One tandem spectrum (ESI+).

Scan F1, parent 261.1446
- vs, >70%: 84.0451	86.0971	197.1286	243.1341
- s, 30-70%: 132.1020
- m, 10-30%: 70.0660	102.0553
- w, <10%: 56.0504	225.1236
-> C11H20N2O5, [M+H]+: gamma-Glutamylleucine or an isomer (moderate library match). CC(C)CC(NC(=O)CCC(N)C(=O)O)C(=O)O. (Organic acids and derivatives / Carboxylic acids and derivatives). RT = 47 s.
Assigned peaks: 84.0451: C4H6NO+ (loss of C7H15NO4); 86.0971: C5H12N+ (loss of C6H9NO5); 132.1020: C6H14NO2+ (loss of C5H7NO3); 197.1286: C10H17N2O2+ (loss of CH2O2 + H2O); 243.1341: C11H19N2O4+ (loss of H2O)

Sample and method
Species: Fusarium avenaceum
Mass spectrometer: Q Exactive Plus
Preparation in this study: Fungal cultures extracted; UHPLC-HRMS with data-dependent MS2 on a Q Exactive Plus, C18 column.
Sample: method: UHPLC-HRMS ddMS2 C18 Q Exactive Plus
Project: environmental fungi dataset 01
Tags: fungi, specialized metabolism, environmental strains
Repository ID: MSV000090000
